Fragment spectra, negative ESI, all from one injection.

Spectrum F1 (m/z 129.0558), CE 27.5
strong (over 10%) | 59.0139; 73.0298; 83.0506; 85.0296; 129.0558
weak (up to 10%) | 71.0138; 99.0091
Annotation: Composition C6H9O3-; not identified further. Estimated probability 0.99.
Peak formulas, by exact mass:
m/z 129.0558 C6H9O3- precursor
m/z 99.0091 C4H3O3- (C2H6 lost)
m/z 85.0296 C4H5O2- (C2H4O lost)
m/z 83.0506 C5H7O- (CH2O2 lost)
m/z 73.0298 C3H5O2- (C3H4O lost)
m/z 71.0138 C3H3O2- (C3H6O lost)
m/z 59.0139 C2H3O2- (C4H6O lost)

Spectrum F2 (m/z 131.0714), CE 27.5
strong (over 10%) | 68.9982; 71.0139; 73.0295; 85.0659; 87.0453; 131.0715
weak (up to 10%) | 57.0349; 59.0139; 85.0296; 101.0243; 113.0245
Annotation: Composition C6H11O3-; not identified further. Estimated probability 1.00.
Peak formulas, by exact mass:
m/z 131.0715 C6H11O3- precursor
m/z 87.0453 C4H7O2- (C2H4O lost)
m/z 85.0659 C5H9O- (CH2O2 lost)
m/z 85.0296 C4H5O2- (C2H6O lost)
m/z 73.0295 C3H5O2- (C3H6O lost)
m/z 71.0139 C3H3O2- (C3H8O lost)
m/z 68.9982 C3HO2- (C3H10O lost)
m/z 59.0139 C2H3O2- (C4H8O lost)

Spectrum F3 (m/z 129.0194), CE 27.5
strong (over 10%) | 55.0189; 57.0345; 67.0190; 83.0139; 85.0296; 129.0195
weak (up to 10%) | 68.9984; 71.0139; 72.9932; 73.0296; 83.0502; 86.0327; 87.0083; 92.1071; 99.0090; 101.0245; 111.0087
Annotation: Composition C5H5O4-; not identified further. Estimated probability 1.00.
Peak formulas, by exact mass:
m/z 129.0195 C5H5O4- precursor
m/z 111.0087 C5H3O3- (H2O lost)
m/z 101.0245 C4H5O3- (CO lost)
m/z 85.0296 C4H5O2- (CO2 lost)
m/z 83.0139 C4H3O2- (CH2O2 lost)
m/z 73.0296 C3H5O2- (C2O2 lost)
m/z 72.9932 C2HO3- (C3H4O lost)
m/z 71.0139 C3H3O2- (C2H2O2 lost)
m/z 67.0190 C4H3O- (CH2O3 lost)
m/z 57.0345 C3H5O- (C2O3 lost)
m/z 55.0189 C3H3O- (C2H2O3 lost)

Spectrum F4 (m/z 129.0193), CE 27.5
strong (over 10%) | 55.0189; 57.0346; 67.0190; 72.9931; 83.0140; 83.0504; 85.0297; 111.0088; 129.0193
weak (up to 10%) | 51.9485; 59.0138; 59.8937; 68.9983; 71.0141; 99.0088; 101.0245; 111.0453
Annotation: Composition C5H5O4-; not identified further. Estimated probability 1.00.
Peak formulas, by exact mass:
m/z 129.0193 C5H5O4- precursor
m/z 111.0088 C5H3O3- (H2O lost)
m/z 99.0088 C4H3O3- (CH2O lost)
m/z 85.0297 C4H5O2- (CO2 lost)
m/z 83.0140 C4H3O2- (CH2O2 lost)
m/z 72.9931 C2HO3- (C3H4O lost)
m/z 71.0141 C3H3O2- (C2H2O2 lost)
m/z 67.0190 C4H3O- (CH2O3 lost)
m/z 59.0138 C2H3O2- (C3H2O2 lost)
m/z 57.0346 C3H5O- (C2O3 lost)
m/z 55.0189 C3H3O- (C2H2O3 lost)

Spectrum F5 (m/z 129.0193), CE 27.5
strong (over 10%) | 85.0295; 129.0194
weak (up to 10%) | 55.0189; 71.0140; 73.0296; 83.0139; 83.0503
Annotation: Composition C5H5O4-; not identified further. Estimated probability 1.00.
Peak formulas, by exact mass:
m/z 129.0194 C5H5O4- precursor
m/z 85.0295 C4H5O2- (CO2 lost)

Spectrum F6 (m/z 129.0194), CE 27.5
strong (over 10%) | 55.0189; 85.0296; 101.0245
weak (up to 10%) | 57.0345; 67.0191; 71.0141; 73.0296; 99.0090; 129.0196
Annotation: Composition C5H5O4-; not identified further. Estimated probability 0.99.
Peak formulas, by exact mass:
m/z 129.0196 C5H5O4- precursor
m/z 101.0245 C4H5O3- (CO lost)
m/z 85.0296 C4H5O2- (CO2 lost)
m/z 73.0296 C3H5O2- (C2O2 lost)
m/z 67.0191 C4H3O- (CH2O3 lost)
m/z 55.0189 C3H3O- (C2H2O3 lost)

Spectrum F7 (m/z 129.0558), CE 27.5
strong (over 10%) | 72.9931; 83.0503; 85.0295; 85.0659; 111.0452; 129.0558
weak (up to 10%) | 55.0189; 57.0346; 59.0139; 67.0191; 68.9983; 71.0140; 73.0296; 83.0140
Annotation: Composition C6H9O3-; not identified further. Estimated probability 1.00.
Peak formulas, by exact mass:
m/z 129.0558 C6H9O3- precursor
m/z 111.0452 C6H7O2- (H2O lost)
m/z 85.0659 C5H9O- (CO2 lost)
m/z 85.0295 C4H5O2- (C2H4O lost)
m/z 83.0503 C5H7O- (CH2O2 lost)
m/z 83.0140 C4H3O2- (C2H6O lost)
m/z 73.0296 C3H5O2- (C3H4O lost)
m/z 72.9931 C2HO3- (C4H8 lost)
m/z 71.0140 C3H3O2- (C3H6O lost)
m/z 57.0346 C3H5O- (C3H4O2 lost)
m/z 55.0189 C3H3O- (C3H6O2 lost)

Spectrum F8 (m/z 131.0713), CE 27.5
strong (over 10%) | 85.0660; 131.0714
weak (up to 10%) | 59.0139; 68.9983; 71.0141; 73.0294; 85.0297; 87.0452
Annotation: Composition C6H11O3-; not identified further. Estimated probability 1.00.
Peak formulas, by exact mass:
m/z 131.0714 C6H11O3- precursor
m/z 85.0660 C5H9O- (CH2O2 lost)
m/z 73.0294 C3H5O2- (C3H6O lost)

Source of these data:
Organism listed for the study: Alsophila spinulosa
Acquired on: Q Exactive
Data set: Reference metabolome of Alsophila spinulosa, several tissues, redundant spectra removed
